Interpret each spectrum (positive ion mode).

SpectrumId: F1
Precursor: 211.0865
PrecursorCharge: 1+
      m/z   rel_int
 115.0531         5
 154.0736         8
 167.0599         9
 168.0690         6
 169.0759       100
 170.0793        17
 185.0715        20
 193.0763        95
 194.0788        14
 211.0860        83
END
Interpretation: [M+H]+ of C13H10N2O: 1-acetyl beta carboline, CC(=O)c1nccc2c1[nH]c1ccccc12. Class: Harmala alkaloids. RT = 439 s.
Possible structures for C13H10N2O [M+H]+ (probability): 1-acetyl beta carboline, CC(=O)c1nccc2c1[nH]c1ccccc12, p=0.93 | none of these, p=0.07

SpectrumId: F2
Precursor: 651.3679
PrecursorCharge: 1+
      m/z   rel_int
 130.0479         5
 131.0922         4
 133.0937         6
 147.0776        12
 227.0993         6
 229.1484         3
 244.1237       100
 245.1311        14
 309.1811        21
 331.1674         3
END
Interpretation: Ion formula C31H51N6O9+; adduct and structure open. RT = 411 s

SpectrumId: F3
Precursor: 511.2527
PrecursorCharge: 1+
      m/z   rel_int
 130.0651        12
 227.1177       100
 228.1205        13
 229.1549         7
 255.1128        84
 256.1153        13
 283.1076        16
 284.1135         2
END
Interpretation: Peaks explained: 255.1128 C15H15N2O2+, 227.1177 C14H15N2O+. Likely formula C27H34N4O6 ([M+H]+, ion C27H35N4O6+). RT = 388 s

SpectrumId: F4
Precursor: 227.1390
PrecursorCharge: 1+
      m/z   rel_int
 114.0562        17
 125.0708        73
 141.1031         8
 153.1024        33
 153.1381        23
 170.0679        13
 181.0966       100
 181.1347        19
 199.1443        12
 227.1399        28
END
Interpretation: Assigned ions: 181.0966 C9H13N2O2+, 125.0708 C6H9N2O+. Ion formula C11H19N2O3+; adduct and structure open. RT = 267 s

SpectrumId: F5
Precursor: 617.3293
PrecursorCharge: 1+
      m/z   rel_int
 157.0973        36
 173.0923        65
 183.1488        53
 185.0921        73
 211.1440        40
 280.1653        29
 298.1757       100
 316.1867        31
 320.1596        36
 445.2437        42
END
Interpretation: Ion formula C30H45N6O8+; adduct and structure open. Class: Polypeptides. RT = 272 s

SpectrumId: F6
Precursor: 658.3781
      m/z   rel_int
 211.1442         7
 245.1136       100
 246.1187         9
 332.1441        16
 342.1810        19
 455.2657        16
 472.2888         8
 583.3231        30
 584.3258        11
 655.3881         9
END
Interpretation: No confident match or formula. RT = 322 s

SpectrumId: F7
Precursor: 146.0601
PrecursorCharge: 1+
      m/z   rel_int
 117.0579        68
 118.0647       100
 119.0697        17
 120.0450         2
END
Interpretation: Ion formula C9H8NO+; adduct and structure open. RT = 341 s

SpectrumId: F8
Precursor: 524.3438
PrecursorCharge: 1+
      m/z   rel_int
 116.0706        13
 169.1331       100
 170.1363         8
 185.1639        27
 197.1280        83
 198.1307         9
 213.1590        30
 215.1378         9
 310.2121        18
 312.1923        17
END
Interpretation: Fragments: 213.1590 C11H21N2O2+, 197.1280 C10H17N2O2+, 169.1331 C9H17N2O+. Likely formula C26H45N5O6 ([M+H]+, ion C26H46N5O6+). Class: Polypeptides. RT = 272 s.
Possible structures for C26H45N5O6 [M+H]+ (probability): CC(C)CC(NC(=O)C(N)C(C)C)C(=O)N1CCCC1C(=O)NC(C(=O)N1CCCC1C(=O)O)C(C)C, p=0.45 | CCC(C)C(NC(=O)C(N)C(C)C)C(=O)N1CCCC1C(=O)NC(C(=O)N1CCCC1C(=O)O)C(C)C (in silico), p=0.05 | none of these, p=0.50

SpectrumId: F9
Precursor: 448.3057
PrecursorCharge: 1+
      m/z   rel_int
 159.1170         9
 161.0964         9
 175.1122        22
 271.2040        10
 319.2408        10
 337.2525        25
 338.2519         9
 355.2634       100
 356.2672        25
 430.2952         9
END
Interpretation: Ion formula C26H42NO5+; adduct and structure open. Class: Steroids and steroid derivatives. RT = 463 s

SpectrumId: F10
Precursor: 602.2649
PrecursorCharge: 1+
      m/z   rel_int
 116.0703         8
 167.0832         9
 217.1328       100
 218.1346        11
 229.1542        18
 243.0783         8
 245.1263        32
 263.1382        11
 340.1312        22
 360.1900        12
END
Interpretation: Likely formula C29H39N5O7S ([M+H]+, ion C29H40N5O7S+). RT = 338 s.
Possible structures for C29H39N5O7S [M+H]+ (probability): CSCCC(NC(=O)C1CCC(=O)N1)C(=O)N1CCCC1C(=O)NC(Cc1ccccc1)C(=O)N1CCCC1C(=O)O (in silico), p=0.22 | none of these, p=0.78

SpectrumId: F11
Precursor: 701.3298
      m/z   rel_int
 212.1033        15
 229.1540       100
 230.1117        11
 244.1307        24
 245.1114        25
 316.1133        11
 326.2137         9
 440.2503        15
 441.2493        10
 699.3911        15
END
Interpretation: Unknown. RT = 381 s

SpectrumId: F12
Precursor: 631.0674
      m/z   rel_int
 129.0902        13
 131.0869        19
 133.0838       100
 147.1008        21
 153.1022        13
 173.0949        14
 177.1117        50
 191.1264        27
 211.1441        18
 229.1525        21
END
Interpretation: No annotation. RT = 413 s

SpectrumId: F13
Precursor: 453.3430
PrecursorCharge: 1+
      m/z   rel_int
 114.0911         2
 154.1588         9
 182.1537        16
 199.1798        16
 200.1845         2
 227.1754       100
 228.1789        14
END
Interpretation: Ion formula C24H45N4O4+; adduct and structure open. Class: Carboxylic acids and derivatives. RT = 349 s

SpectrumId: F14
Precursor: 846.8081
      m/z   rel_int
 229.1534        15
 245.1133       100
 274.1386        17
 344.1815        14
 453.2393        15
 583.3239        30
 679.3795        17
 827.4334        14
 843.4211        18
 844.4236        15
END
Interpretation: No confident match or formula. RT = 337 s

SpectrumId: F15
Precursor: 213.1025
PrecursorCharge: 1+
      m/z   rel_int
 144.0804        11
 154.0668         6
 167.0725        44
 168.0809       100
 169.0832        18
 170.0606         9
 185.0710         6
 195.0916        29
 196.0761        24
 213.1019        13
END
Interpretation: Main product ions: 196.0761 C13H10NO+, 195.0916 C13H11N2+, 168.0809 C12H10N+. Likely formula C13H12N2O ([M+H]+, ion C13H13N2O+). RT = 360 s

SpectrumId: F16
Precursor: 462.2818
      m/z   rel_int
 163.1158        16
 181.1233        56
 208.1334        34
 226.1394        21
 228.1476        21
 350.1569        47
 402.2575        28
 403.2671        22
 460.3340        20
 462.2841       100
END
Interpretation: Not annotated. RT = 537 s

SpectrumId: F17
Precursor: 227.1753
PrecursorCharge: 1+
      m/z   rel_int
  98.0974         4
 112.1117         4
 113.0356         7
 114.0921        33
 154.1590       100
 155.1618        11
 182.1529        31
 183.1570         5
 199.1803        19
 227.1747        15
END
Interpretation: Likely formula C12H22N2O2 ([M+H]+, ion C12H23N2O2+). RT = 347 s.
Possible structures for C12H22N2O2 [M+H]+ (probability): Cyclo(L-leucyl-leucyl), CC(C)CC1NC(=O)C(CC(C)C)NC1=O, p=0.49 | Cyclo-(Leu-Ile), CCC(C)C1N=C(O)C(CC(C)C)N=C1O, p=0.06 | cyclo(L-isoleucyl-isoleucyl), CCC(C)C1NC(=O)C(C(C)CC)NC1=O, p=0.05 | none of these, p=0.40

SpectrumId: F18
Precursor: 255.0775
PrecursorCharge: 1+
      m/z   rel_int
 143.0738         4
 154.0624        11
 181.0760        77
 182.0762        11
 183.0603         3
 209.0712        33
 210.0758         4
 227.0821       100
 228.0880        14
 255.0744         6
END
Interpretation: Main product ions: 227.0821 C13H11N2O2+, 209.0712 C13H9N2O+, 181.0760 C12H9N2+. Likely formula C14H10N2O3 ([M+H]+, ion C14H11N2O3+). RT = 420 s.
Possible structures for C14H10N2O3 [M+H]+ (probability): 9H-Pyrido(3,4-b)indole-3-carboxylic acid, 1-acetyl-, CC(=O)c1nc(C(=O)O)cc2c1[nH]c1ccccc12, p=0.15 | O=C(O)c1cc2c([nH]c3ccccc32)c(C=CO)n1 (in silico), p=0.10 | none of these, p=0.75

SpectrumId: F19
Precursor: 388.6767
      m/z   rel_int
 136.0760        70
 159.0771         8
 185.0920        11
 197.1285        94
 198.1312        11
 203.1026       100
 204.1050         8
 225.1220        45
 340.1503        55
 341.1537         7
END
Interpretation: Unknown. RT = 346 s

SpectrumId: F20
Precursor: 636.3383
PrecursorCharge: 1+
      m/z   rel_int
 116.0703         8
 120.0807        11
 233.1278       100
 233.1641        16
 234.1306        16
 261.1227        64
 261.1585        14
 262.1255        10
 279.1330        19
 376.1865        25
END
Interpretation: Fragments: 376.1865 C19H26N3O5+, 279.1330 C14H19N2O4+, 261.1227 C14H17N2O3+, 233.1278 C13H17N2O2+. Likely formula C34H45N5O7 ([M+H]+, ion C34H46N5O7+). RT = 287 s.
Possible structures for C34H45N5O7 [M+H]+ (probability): CCC(C)C(NC(=O)C(N)Cc1ccccc1)C(=O)N1CCCC1C(=O)NC(Cc1ccc(O)cc1)C(=O)N1CCCC1C(=O)O (in silico), p=0.07 | CC(C)CC(NC(=O)C(N)Cc1ccccc1)C(=O)N1CCCC1C(=O)NC(Cc1ccc(O)cc1)C(=O)N1CCCC1C(=O)O (in silico), p=0.05 | none of these, p=0.88

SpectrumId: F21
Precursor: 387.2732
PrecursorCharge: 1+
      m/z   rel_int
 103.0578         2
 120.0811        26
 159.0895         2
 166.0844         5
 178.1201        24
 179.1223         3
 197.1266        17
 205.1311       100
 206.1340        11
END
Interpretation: Ion formula C20H36N4NaO2+; adduct and structure open. RT = 364 s

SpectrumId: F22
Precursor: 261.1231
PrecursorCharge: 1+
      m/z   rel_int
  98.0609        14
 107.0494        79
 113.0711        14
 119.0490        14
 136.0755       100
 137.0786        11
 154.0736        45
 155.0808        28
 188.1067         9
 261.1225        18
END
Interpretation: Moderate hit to cyclo(tyrosyl-prolyl), c1(O)ccc(CC2N=C(O)C3CCCN3C2=O)cc1; C14H16N2O3 as [M+H]+. The formula is firmer than the structure. RT = 261 s

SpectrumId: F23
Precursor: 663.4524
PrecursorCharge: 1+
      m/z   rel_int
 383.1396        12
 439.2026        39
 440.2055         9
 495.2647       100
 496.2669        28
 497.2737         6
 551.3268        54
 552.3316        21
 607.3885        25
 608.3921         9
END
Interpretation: Putatively Tris(2,4-di-tert-butylphenyl)phosphate (C42H63O4P, [M+H]+): c1(C(C)(C)C)cc(C(C)(C)C)ccc1OP(=O)(Oc1ccc(C(C)(C)C)cc1C(C)(C)C)Oc1ccc(C(C)(C)C)cc1C(C)(C)C. RT = 583 s

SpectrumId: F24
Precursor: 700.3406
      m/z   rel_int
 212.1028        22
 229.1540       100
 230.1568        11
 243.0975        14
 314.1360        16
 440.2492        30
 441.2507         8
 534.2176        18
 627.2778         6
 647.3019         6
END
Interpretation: Unassigned. RT = 327 s

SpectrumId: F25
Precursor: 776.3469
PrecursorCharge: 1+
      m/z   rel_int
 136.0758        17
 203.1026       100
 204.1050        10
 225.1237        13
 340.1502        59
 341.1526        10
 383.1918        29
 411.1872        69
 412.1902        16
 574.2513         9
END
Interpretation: Likely formula C35H49N7O13 ([M+H]+, ion C35H50N7O13+). Class: Polypeptides. RT = 343 s.
Possible structures for C35H49N7O13 [M+H]+ (probability): CC(C)CC(NC(=O)C1CCC(=O)N1)C(=O)NC(CC(=O)O)C(=O)NC(C)C(=O)NC(Cc1ccc(O)cc1)C(=O)N1CCCC1C(=O)NC(CO)C(=O)O (in silico), p=0.10 | none of these, p=0.90

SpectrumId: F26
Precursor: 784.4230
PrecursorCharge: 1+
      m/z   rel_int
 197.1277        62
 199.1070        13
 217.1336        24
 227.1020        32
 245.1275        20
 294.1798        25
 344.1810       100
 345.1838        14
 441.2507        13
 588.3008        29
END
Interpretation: Likely formula C39H57N7O10 ([M+H]+, ion C39H58N7O10+). Class: Carboxylic acids and derivatives. RT = 327 s.
Possible structures for C39H57N7O10 [M+H]+ (probability): CC(C)C(NC(=O)C(CCC(=O)O)NC(=O)C1CCCN1C(=O)C(Cc1ccccc1)NC(=O)C1CCCN1C(=O)C(NC(=O)C1CCCN1)C(C)C)C(=O)O (in silico), p=0.07 | CC(C)C(N)C(=O)N1CCCC1C(=O)N1CCCC1C(=O)NC(Cc1ccccc1)C(=O)N1CCCC1C(=O)NC(CCC(=O)O)C(=O)NC(C(=O)O)C(C)C (in silico), p=0.04 | none of these, p=0.89

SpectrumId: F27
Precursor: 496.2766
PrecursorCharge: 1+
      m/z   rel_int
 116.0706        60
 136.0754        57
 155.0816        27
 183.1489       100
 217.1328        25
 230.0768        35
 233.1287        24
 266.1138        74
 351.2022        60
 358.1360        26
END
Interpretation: Main product ions: 266.1138 C12H16N3O4+, 183.1489 C10H19N2O+, 116.0706 C5H10NO2+. Likely formula C23H37N5O7 ([M+H]+, ion C23H38N5O7+). RT = 307 s.
Possible structures for C23H37N5O7 [M+H]+ (probability): CCC(C)C(NC(=O)C1CCCN1C(=O)CNC(=O)C1CCC(=O)N1)C(=O)NC(C(=O)O)C(C)C (in silico), p=0.08 | CC(C)CC(NC(=O)C1CCCN1C(=O)CNC(=O)C1CCC(=O)N1)C(=O)NC(C(=O)O)C(C)C (in silico), p=0.05 | none of these, p=0.87

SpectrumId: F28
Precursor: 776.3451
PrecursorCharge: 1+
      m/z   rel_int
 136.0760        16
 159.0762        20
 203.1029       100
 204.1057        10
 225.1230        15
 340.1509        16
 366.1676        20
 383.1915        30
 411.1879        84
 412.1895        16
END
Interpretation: Main product ions: 225.1230 C11H17N2O3+, 159.0762 C6H11N2O3+, 136.0760 C8H10NO+. Likely formula C35H49N7O13 ([M+H]+, ion C35H50N7O13+). RT = 429 s.
Possible structures for C35H49N7O13 [M+H]+ (probability): CC(C)CC(NC(=O)C1CCC(=O)N1)C(=O)NC(CC(=O)O)C(=O)NC(C)C(=O)NC(Cc1ccc(O)cc1)C(=O)N1CCCC1C(=O)NC(CO)C(=O)O (in silico), p=0.10 | none of these, p=0.90

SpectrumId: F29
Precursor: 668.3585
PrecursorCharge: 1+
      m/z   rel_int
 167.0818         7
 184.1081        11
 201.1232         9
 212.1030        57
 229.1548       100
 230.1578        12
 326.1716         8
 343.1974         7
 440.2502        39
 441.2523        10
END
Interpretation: Likely formula C30H49N7O10 ([M+H]+, ion C30H50N7O10+). RT = 274 s

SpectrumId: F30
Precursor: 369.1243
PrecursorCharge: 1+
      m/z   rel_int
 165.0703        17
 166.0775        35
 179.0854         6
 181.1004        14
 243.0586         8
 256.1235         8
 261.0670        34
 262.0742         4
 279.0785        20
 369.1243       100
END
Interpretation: Assigned ions: 279.0785 C14H16O4P+, 261.0670 C14H14O3P+, 165.0703 C13H9+. Ion formula C21H22O4P+; adduct and structure open. RT = 541 s

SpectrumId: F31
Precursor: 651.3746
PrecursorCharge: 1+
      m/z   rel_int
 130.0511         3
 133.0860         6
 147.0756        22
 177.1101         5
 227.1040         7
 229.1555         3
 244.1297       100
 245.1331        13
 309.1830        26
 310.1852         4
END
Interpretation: Ion formula C31H51N6O9+; adduct and structure open. RT = 413 s

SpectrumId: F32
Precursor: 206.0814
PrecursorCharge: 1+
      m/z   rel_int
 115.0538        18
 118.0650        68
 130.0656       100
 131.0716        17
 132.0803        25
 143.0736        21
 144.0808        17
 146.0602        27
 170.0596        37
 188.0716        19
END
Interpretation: Level 2: Indolelactic acid | C11H11NO3 | [M+H]+ | O=C(O)C(O)Cc1c[nH]c2ccccc12 No standard was run, so an isomer is possible. Belongs to Indoles and derivatives. RT = 352 s

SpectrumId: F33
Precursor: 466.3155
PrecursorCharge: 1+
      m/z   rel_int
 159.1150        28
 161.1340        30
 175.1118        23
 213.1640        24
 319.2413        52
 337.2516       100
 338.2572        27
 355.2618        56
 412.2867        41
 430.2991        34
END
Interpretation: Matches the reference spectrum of glycohyocholic acid. Formula C26H43NO6, ion [M+H]+, structure C1CC(C(C)CCC(=O)NCC(=O)O)C2(C)CCC3C(C(O)C(O)C4CC(O)CCC43C)C12. Regioisomers cannot be ruled out by MS2. RT = 425 s

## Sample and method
Sample origin: Cutibacterium acnes
Mass spectrometer: maXis
Method: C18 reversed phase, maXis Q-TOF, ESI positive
Medium: BHI with XAD16
Material: culture XAD16 extract
Strain: KPA171202
Extract: methanol-water (4:1)
Treatment: monoculture
Setting: anaerobic
Dataset: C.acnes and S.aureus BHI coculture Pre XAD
